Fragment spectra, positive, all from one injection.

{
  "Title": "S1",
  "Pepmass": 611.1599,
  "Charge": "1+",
  "peakList": [[329.0644,100.0],[449.1071,98.0],[431.0961,38.8],[413.0865,27.3],[287.0538,25.1,"C15H11O6+"],[450.1111,23.6],[330.0681,17.8],[353.0641,17.8],[299.0538,14.6,"C16H11O6+"],[311.0536,12.6,"C17H11O6+"],[611.1603,11.9,"precursor"],[432.0995,9.6],[383.0749,7.5],[414.0893,6.4],[395.0742,6.2,"C14H19O13+"],[359.0766,6.0,"C11H19O13+"],[491.1183,5.1,"C23H23O12+ loss of C4H8O4"],[451.1115,4.7],[288.0566,4.1],[354.0682,3.8],[300.0573,3.2],[312.0555,3.1],[331.0702,2.3],[367.0815,2.3],[371.0768,2.2]]
}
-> The ion is C27H31O16+. Class: Flavonoids. RT = 3.5 min

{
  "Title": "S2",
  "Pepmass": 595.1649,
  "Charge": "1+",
  "peakList": [[449.1072,100.0,"C21H21O11+ loss of C6H10O4"],[329.0639,56.2,"C17H13O7+"],[431.0960,42.0],[413.0860,26.3],[450.1102,24.8],[595.1636,13.2,"precursor"],[330.0673,10.3],[353.0642,9.9],[432.1003,9.8],[299.0533,9.3,"C16H11O6+"],[359.0737,8.5,"C18H15O8+"],[414.0883,6.6],[383.0757,6.6],[395.0751,6.3,"C14H19O13+"],[451.1146,4.0],[311.0539,3.7],[287.0546,2.5],[367.0775,2.1],[433.1030,2.0]]
}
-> The ion is C27H31O15+. Class: Flavonoids. RT = 3.6 min

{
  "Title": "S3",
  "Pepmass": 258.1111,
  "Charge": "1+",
  "peakList": [[121.0631,100.0,"C8H9O+ loss of C7H7NO2"],[121.0271,48.0,"C7H5O2+ loss of C8H11NO"],[93.0691,14.1,"C7H9+ loss of C8H7NO3"],[103.0530,13.6,"C8H7+ loss of C7H9NO3"],[91.0534,7.9,"C7H7+ loss of C8H9NO3"],[122.0657,7.2],[122.0280,3.1],[105.0452,2.6],[138.0557,2.6],[138.0881,2.4]]
}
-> The ion is C15H16NO3+. RT = 3.6 min

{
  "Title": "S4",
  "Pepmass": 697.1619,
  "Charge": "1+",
  "peakList": [[329.0648,100.0],[449.1071,60.8],[431.0977,30.1],[697.1614,21.8,"precursor"],[577.1201,19.6],[330.0680,17.1],[287.0547,15.0],[450.1113,14.9],[413.0866,13.0],[353.0649,10.4],[311.0533,9.5,"C17H11O6+"],[299.0547,6.8],[432.1007,6.3],[611.1590,6.2,"C27H31O16+ loss of C3H2O3"],[578.1234,5.6],[395.0739,4.3],[414.0905,3.4],[288.0601,2.5],[354.0703,2.5],[127.0378,2.4],[451.1154,2.4],[383.0737,2.4],[331.0724,2.4],[359.0748,2.3]]
}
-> C30H33O19+; most likely C30H32O19 as [M+H]+. No structure assigned. Class: Flavonoids. RT = 3.7 min.
Structure candidates for C30H32O19 [M+H]+, most likely first: O=C(O)CC(=O)OCC1OC(OC2C(c3c(O)cc(O)c4c(=O)cc(-c5ccc(O)c(O)c5)oc34)OC(CO)C(O)C2O)C(O)C(O)C1O (in silico), p=15% | not listed, p=85%

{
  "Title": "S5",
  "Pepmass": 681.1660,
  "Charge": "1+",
  "peakList": [[313.0694,100.0],[433.1117,59.0],[415.1006,29.8],[314.0724,19.3],[561.1218,14.9,"C26H25O14+ loss of C4H8O4"],[681.1678,14.4],[271.0592,13.8,"C15H11O5+"],[434.1142,13.0],[337.0707,12.7],[397.0871,11.7,"C21H17O8+"],[295.0589,9.1,"C17H11O5+"],[562.1251,7.7],[595.1678,7.4],[283.0571,7.0,"C16H11O5+"],[416.1067,5.8],[127.0340,4.6],[379.0810,4.0],[398.0942,3.8],[367.0840,3.7],[343.0730,3.4],[272.0620,3.3],[475.1222,3.0],[315.0749,2.9],[435.1186,2.5],[596.1741,2.3],[349.0679,2.1],[325.0706,2.1]]
}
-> C30H33O18+; most likely C30H32O18 as [M+H]+. No structure assigned. RT = 3.8 min.
Structure candidates for C30H32O18 [M+H]+, most likely first: O=C(O)CC(=O)OCC1OC(OC2C(c3c(O)cc(O)c4c(=O)cc(-c5ccc(O)cc5)oc34)OC(CO)C(O)C2O)C(O)C(O)C1O (in silico), p=15% | O=C(O)CC(=O)OCC1OC(Oc2cc(O)c3c(=O)c(-c4ccc(O)cc4)coc3c2C2OC(CO)C(O)C(O)C2O)C(O)C(O)C1O, p=4% | not listed, p=81%

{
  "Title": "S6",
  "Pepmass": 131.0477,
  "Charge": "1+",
  "peakList": [[103.0524,100.0,"C8H7+ loss of CO"],[102.0441,24.4],[105.0438,15.5],[77.0378,14.9,"C6H5+ loss of C3H2O"],[104.0556,8.3],[81.0323,6.6,"C5H5O+ loss of C4H2"],[131.0460,6.0],[95.0461,3.9]]
}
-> The ion is C9H7O+. RT = 3.8 min

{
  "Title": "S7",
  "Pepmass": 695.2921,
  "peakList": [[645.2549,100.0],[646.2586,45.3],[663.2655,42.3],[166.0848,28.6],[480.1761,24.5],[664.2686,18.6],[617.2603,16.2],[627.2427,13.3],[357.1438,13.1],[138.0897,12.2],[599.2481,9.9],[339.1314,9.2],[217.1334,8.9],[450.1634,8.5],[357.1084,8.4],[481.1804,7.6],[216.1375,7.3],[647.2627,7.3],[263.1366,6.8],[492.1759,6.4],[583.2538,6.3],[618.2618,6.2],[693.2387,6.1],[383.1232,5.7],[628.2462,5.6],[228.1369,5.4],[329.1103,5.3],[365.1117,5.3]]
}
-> Not annotated. RT = 3.9 min

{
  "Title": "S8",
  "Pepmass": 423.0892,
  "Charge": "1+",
  "peakList": [[379.0995,100.0,"C16H20NaO9+ loss of CO2"],[423.0888,80.1,"precursor"],[337.0894,23.5],[271.0393,18.6],[380.1030,15.3],[175.0344,15.1,"C8H8NaO3+"],[241.0682,11.4],[227.0528,9.9],[131.0473,7.6],[185.0402,7.2,"C6H10NaO5+"],[149.0588,5.2,"C9H9O2+"],[148.0769,4.5],[269.0741,3.9],[338.0930,3.8],[147.0436,3.7],[282.0500,3.4],[167.0306,3.4],[295.1042,3.1],[347.0726,3.1],[379.0473,2.8],[321.0684,2.7],[103.0538,2.6],[381.1039,2.4],[203.0303,2.3],[272.0440,2.3],[209.0398,2.2],[174.0286,2.2],[205.0195,2.1]]
}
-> C17H20NaO11+; most likely C17H20O11 as [M+Na]+. No structure assigned. Class: Organooxygen compounds. RT = 3.9 min.
Structure candidates for C17H20O11 [M+Na]+, most likely first: COC(=O)c1ccccc1OC1OC(COC(=O)CC(=O)O)C(O)C(O)C1O (in silico), p=21% | not listed, p=79%

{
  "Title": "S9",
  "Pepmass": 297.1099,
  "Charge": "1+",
  "peakList": [[255.0642,100.0,"C15H11O4+ loss of C3H6"],[295.0956,62.5],[131.0472,34.9],[157.0624,32.7,"C11H9O+ loss of C7H8O3"],[185.0574,29.7,"C12H9O2+ loss of C6H8O2"],[231.0790,25.5,"C17H11O+ loss of CH6O3"],[203.0860,22.8],[123.0428,21.4],[161.0583,21.0,"C10H9O2+ loss of C8H8O2"],[149.0580,19.1,"C9H9O2+ loss of C9H8O2"],[269.0783,17.1,"C16H13O4+ loss of C2H4"],[256.0670,16.8],[186.0652,16.1],[234.0655,16.1],[103.0536,14.5,"C8H7+ loss of C10H10O4"],[223.0742,13.7,"C15H11O2+ loss of C3H6O2"],[147.0443,13.1,"C9H7O2+ loss of C9H10O2"],[249.0882,12.9,"C17H13O2+ loss of CH4O2"],[263.0663,12.5,"C17H11O3+ loss of CH6O"],[251.0685,11.7,"C16H11O3+ loss of C2H6O"],[137.0585,10.8,"C8H9O2+ loss of C10H8O2"],[242.0545,10.2],[232.0847,9.5],[251.1051,7.7,"C17H15O2+ loss of CH2O2"],[206.0716,7.5],[259.0760,7.1],[261.0909,6.6,"C18H13O2+ loss of 2 H2O"],[187.0698,6.1]]
}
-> The ion is C18H17O4+. RT = 3.9 min

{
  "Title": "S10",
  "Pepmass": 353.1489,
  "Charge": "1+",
  "peakList": [[188.0694,100.0,"C11H10NO2+ loss of C9H11NO2"],[131.0477,41.6],[146.0584,37.8,"C9H8NO+"],[149.0583,28.7,"C9H9O2+"],[144.0797,18.8,"C10H10N+"],[205.0953,14.1,"C11H13N2O2+ loss of C9H8O2"],[189.0719,9.9],[103.0522,8.9,"C8H7+"],[159.0908,6.4,"C10H11N2+ loss of C10H10O4"],[150.0608,4.1],[147.0608,4.0],[293.0794,3.7],[132.0514,3.6],[132.0785,3.5],[130.0648,3.4],[118.0649,2.9],[295.0979,2.8],[163.0390,2.5],[145.0828,2.4],[123.0426,2.0]]
}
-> The ion is C20H21N2O4+. RT = 3.9 min

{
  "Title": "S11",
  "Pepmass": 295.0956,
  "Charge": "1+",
  "peakList": [[185.0578,100.0,"C12H9O2+ loss of C6H6O2"],[123.0428,66.7],[295.0950,54.0,"precursor"],[186.0652,49.4],[231.0793,46.1,"C17H11O+ loss of CH2O2 + H2O"],[203.0838,45.0,"C16H11+ loss of C2H4O4"],[157.0634,42.5,"C11H9O+ loss of C7H6O3"],[249.0894,34.2,"C17H13O2+ loss of CH2O2"],[129.0679,32.8,"C10H9+ loss of C8H6O4"],[277.0843,22.7,"C18H13O3+ loss of H2O"],[173.0582,19.7,"C11H9O2+ loss of C7H6O2"],[174.0671,13.6],[139.0523,12.5,"C11H7+ loss of C7H8O4"],[202.0773,12.0],[234.0639,11.2],[266.1176,10.8],[259.0746,10.6,"C18H11O2+ loss of 2 H2O"],[160.0495,8.8],[280.0675,7.8],[263.0676,7.8,"C17H11O3+ loss of CH4O"],[135.0436,7.7,"C8H7O2+ loss of C10H8O2"],[161.0558,7.3],[131.0463,7.2],[179.0845,7.1,"C14H11+ loss of C4H4O4"],[262.0605,7.0],[137.0610,7.0],[247.0711,7.0,"C17H11O2+ loss of CH4O2"],[128.0603,6.7]]
}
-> The ion is C18H15O4+. RT = 4.0 min

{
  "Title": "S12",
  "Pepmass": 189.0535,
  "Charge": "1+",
  "peakList": [[115.0523,100.0,"C9H7+ loss of C2H2O3"],[161.0583,35.7,"C10H9O2+ loss of CO"],[91.0538,12.0,"C7H7+ loss of C4H2O3"],[105.0680,11.7,"C8H9+ loss of C3O3"],[116.0573,9.6],[133.0640,9.3,"C9H9O+ loss of C2O2"],[143.0479,7.6,"C10H7O+ loss of CH2O2"],[160.0519,7.5],[105.0324,6.7,"C7H5O+ loss of C4H4O2"],[131.0493,3.8],[144.0529,3.8],[103.0534,3.2],[162.0567,3.1]]
}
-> The ion is C11H9O3+. Class: Naphthalenes. RT = 4.1 min

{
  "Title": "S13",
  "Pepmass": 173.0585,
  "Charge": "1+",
  "peakList": [[173.0586,100.0,"precursor"],[127.0525,73.6,"C10H7+ loss of CH2O2"],[155.0556,59.7],[103.0525,22.2,"C8H7+ loss of C3H2O2"],[126.0441,21.6],[115.0531,17.0,"C9H7+ loss of C2H2O2"],[145.0633,11.1,"C10H9O+ loss of CO"],[128.0581,9.8],[117.0683,6.7,"C9H9+ loss of C2O2"],[147.0419,6.5,"C9H7O2+ loss of C2H2"],[129.0425,5.3],[131.0466,4.4],[156.0570,4.1],[105.0426,3.6],[143.0488,3.4,"C10H7O+ loss of CH2O"],[91.0529,3.1,"C7H7+ loss of C4H2O2"],[129.0661,2.8],[144.0541,2.7],[116.0586,2.2],[77.0371,1.9],[146.0650,1.5]]
}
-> The ion is C11H9O2+. RT = 4.2 min

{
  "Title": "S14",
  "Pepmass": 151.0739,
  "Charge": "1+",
  "peakList": [[110.0345,100.0],[123.0426,83.4],[103.0524,51.9,"C8H7+ loss of CH4O2"],[105.0677,20.8,"C8H9+ loss of CH2O2"],[105.0320,14.0,"C7H5O+ loss of C2H6O"],[137.0205,12.7],[95.0473,10.6,"C6H7O+ loss of C3H4O"],[136.0504,10.2],[92.0229,8.6],[111.0391,7.2],[104.0564,6.5],[79.0533,5.5,"C6H7+ loss of C3H4O2"],[131.0484,4.5],[77.0381,4.3,"C6H5+ loss of C3H6O2"],[124.0453,4.3],[81.0333,4.3,"C5H5O+ loss of C4H6O"],[82.0419,3.9],[91.0514,3.7],[115.0490,3.1],[78.0422,2.9],[133.0650,2.8],[138.0290,2.6],[102.0452,2.4],[132.0517,2.2]]
}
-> The ion is C9H11O2+. Class: Phenols. RT = 4.3 min

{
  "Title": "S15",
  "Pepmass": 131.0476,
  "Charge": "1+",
  "peakList": [[103.0527,100.0,"C8H7+ loss of CO"],[105.0432,22.6],[102.0458,11.7],[104.0553,8.9],[77.0384,8.5,"C6H5+ loss of C3H2O"],[81.0333,5.5,"C5H5O+ loss of C4H2"],[95.0481,3.3],[131.0452,3.0],[106.0465,2.6],[128.0612,2.2]]
}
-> The ion is C9H7O+. RT = 4.4 min

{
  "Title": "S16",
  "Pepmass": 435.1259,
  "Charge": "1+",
  "peakList": [[435.1255,100.0,"precursor"],[391.1354,89.2,"C18H24NaO8+ loss of CO2"],[349.1243,25.8],[392.1385,18.5],[295.0960,14.2],[271.0403,13.0],[227.0514,7.6],[186.0623,5.2],[187.0714,4.9],[185.0391,4.1,"C6H10NaO5+"],[296.0988,3.8],[350.1267,3.7],[393.1419,3.3],[131.0481,2.9],[331.1166,2.5],[149.0580,2.4],[153.0540,2.0],[373.1262,1.9]]
}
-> C19H24NaO10+; most likely C19H24O10 as [M+Na]+. No structure assigned. RT = 4.5 min.
Structure candidates for C19H24O10 [M+Na]+, most likely first: C=CCc1ccc(OC2OC(COC(=O)CC(=O)O)C(O)C(O)C2O)c(OC)c1, p=45% | not listed, p=55%

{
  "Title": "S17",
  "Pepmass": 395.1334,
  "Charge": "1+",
  "peakList": [[175.0737,100.0,"C11H11O2+"],[187.0744,86.6,"C12H11O2+"],[201.0896,51.2,"C13H13O2+ loss of C6H10O7"],[189.0894,50.9,"C12H13O2+"],[177.0896,41.0,"C11H13O2+"],[227.1057,39.5,"C15H15O2+ loss of C4H8O7"],[157.0628,32.5,"C11H9O+"],[195.0806,21.5,"C14H11O+"],[255.1002,21.3,"C16H15O3+ loss of C3H8O6"],[129.0681,21.1,"C10H9+"],[167.0838,17.8,"C13H11+"],[176.0773,16.5],[213.0894,16.3,"C14H13O2+ loss of C5H10O7"],[129.0167,15.6,"C5H5O4+"],[174.0658,15.6],[145.0638,14.4,"C10H9O+"],[216.0695,14.0],[188.0775,13.7],[202.0947,13.5],[231.0994,12.8,"C14H15O3+ loss of C5H8O6"],[169.0610,12.6,"C12H9O+"],[212.0798,11.6],[229.0850,11.6,"C14H13O3+ loss of C5H10O6"],[131.0473,11.4],[203.1024,11.2,"C13H15O2+ loss of C6H8O7"],[190.0911,10.9],[273.1089,10.8,"C16H17O4+ loss of C3H6O5"],[158.0695,10.5]]
}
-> C19H23O9+; most likely C19H22O9 as [M+H]+. No structure assigned. RT = 4.5 min

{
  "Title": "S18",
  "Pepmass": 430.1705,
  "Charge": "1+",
  "peakList": [[123.0429,100.0],[381.1443,93.8],[323.0783,72.0],[176.0701,63.3,"C10H10NO2+"],[216.0997,53.6,"C13H14NO2+"],[336.1238,46.9,"C13H22NO9+ loss of C6H6O"],[382.1476,46.5],[311.0774,45.1],[149.0583,43.1,"C9H9O2+"],[338.1378,36.9,"C13H24NO9+ loss of C6H4O"],[133.0588,35.7],[161.0578,34.4,"C10H9O2+"],[364.1151,31.8],[410.1612,28.1],[188.0707,28.0,"C11H10NO2+"],[131.0488,27.5],[351.1318,26.5],[384.1447,25.0],[324.0809,24.3],[162.0557,23.9],[427.1801,22.3],[346.1071,21.6,"C14H20NO9+ loss of C5H8O"],[216.0654,21.1,"C12H10NO3+"],[307.0591,19.7,"C11H15O10+ loss of C8H13N"],[221.0788,19.4,"C12H13O4+"],[310.1047,18.9,"C18H16NO4+ loss of CH12O6"],[337.1297,18.2],[322.1064,18.1,"C12H20NO9+ loss of C7H8O"]]
}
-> The ion is C19H28NO10+. Another ion of the same compound would help confirm this. RT = 4.5 min

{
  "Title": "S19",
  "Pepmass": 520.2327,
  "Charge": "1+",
  "peakList": [[474.1903,100.0,"C28H28NO6+ loss of C2H6O"],[520.2320,53.5,"precursor"],[320.1271,33.5,"C20H18NO3+"],[475.1943,31.7],[428.1483,31.0],[429.1557,29.3],[442.1639,26.2,"C27H24NO5+ loss of C3H10O2"],[153.0530,13.2,"C8H9O3+"],[321.1302,9.4],[443.1696,8.7],[430.1602,8.2],[294.1108,5.7,"C18H16NO3+"],[282.1109,4.9,"C17H16NO3+"],[476.1984,4.7],[351.1460,4.5],[488.2062,3.8],[350.1372,3.6],[123.0424,3.4],[270.1109,2.9],[308.1259,2.9],[444.1768,2.8],[167.0685,2.8],[137.0576,2.6],[322.1386,2.6],[147.0429,2.4],[161.0573,2.2]]
}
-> C30H34NO7+; most likely C30H33NO7 as [M+H]+. No structure assigned. RT = 4.6 min.
Structure candidates for C30H33NO7 [M+H]+, most likely first: CCOC1c2c(cc3c4c2CCc2c(OC)cc(O)c(c2-4)CN3C)OCC1c1cc(OC)c(O)c(OC)c1 (in silico), p=11% | CCOCC1c2c(cc3c4c2CCc2c(OC)cc(O)c(c2-4)CN3)OCC1c1cc(OC)c(O)c(OC)c1 (in silico), p=4% | not listed, p=85%

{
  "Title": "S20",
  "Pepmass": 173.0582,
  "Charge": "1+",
  "peakList": [[173.0584,100.0,"precursor"],[127.0524,69.6,"C10H7+ loss of CH2O2"],[155.0554,45.7],[126.0441,19.4],[115.0529,16.7,"C9H7+ loss of C2H2O2"],[103.0525,16.2,"C8H7+ loss of C3H2O2"],[145.0632,14.3,"C10H9O+ loss of CO"],[128.0572,11.8],[147.0415,6.7,"C9H7O2+ loss of C2H2"],[131.0460,5.2],[117.0697,5.0,"C9H9+ loss of C2O2"],[129.0432,4.6],[156.0566,4.3],[91.0533,4.0,"C7H7+ loss of C4H2O2"],[105.0436,3.5],[144.0547,3.4],[143.0465,2.9,"C10H7O+ loss of CH2O"],[116.0599,2.7],[77.0375,2.2],[104.0563,1.9],[129.0645,1.8],[160.0509,1.8],[102.0445,1.5],[148.0412,1.5]]
}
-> The ion is C11H9O2+. RT = 4.7 min

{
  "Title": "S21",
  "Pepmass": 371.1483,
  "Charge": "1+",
  "peakList": [[293.0800,100.0,"C18H13O4+ loss of C3H10O2"],[307.0947,54.7,"C19H15O4+ loss of C2H8O2"],[279.0633,47.9],[279.1004,31.0,"C18H15O3+ loss of C3H8O3"],[292.0726,29.9],[325.1062,29.4,"C19H17O5+ loss of C2H6O"],[294.0845,26.7],[277.0836,22.7,"C18H13O3+ loss of C3H10O3"],[264.0768,21.9],[310.0821,19.8],[353.1369,15.2,"C21H21O5+ loss of H2O"],[249.0885,14.8,"C17H13O2+ loss of C4H10O4"],[280.0690,14.6],[247.0741,13.9],[297.0758,12.7,"C17H13O5+ loss of C4H10O"],[295.0920,12.2,"C18H15O4+ loss of C3H8O2"],[237.0907,12.1,"C16H13O2+ loss of C5H10O4"],[308.0990,11.2],[263.0686,9.7],[276.0762,9.5],[295.0619,8.4],[265.0798,7.3],[275.0691,6.6,"C18H11O3+ loss of C3H12O3"],[251.0673,5.8,"C16H11O3+ loss of C5H12O3"],[248.0762,5.5],[309.1023,5.5],[280.1021,5.2],[235.0747,4.7,"C16H11O2+ loss of C5H12O4"]]
}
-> C21H23O6+; most likely C21H22O6 as [M+H]+. No structure assigned. RT = 4.7 min

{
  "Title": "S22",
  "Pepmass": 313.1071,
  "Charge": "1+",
  "peakList": [[123.0422,100.0],[145.0630,17.4,"C10H9O+ loss of C8H8O4"],[173.0580,14.2,"C11H9O2+ loss of C7H8O3"],[161.0575,12.8,"C10H9O2+ loss of C8H8O3"],[137.0209,12.7,"C7H5O3+ loss of C11H12O2"],[175.0740,9.1,"C11H11O2+ loss of C7H6O3"],[149.0597,9.0,"C9H9O2+ loss of C9H8O3"],[133.0620,5.8,"C9H9O+ loss of C9H8O4"],[105.0694,4.6,"C8H9+"],[117.0641,4.5],[124.0456,4.0],[105.0327,3.5],[129.0701,3.4],[111.0417,3.2],[157.0651,3.2],[265.0878,3.0],[146.0668,3.0],[115.0546,2.9],[139.0362,2.9],[249.0863,2.9],[147.0403,2.8],[119.0464,2.6],[127.0398,2.4],[131.0422,2.4],[219.0753,2.3],[223.0767,2.2],[250.0568,2.1],[137.0567,2.1]]
}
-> The ion is C18H17O5+. RT = 4.8 min

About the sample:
Source given for the study: food metagenome
Acquired on: maXis
Material: food and beverage
Method: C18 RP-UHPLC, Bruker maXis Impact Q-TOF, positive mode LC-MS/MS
Extract: ethanol
Title: Global Foodomics dataset 3500
Keywords: food
Repository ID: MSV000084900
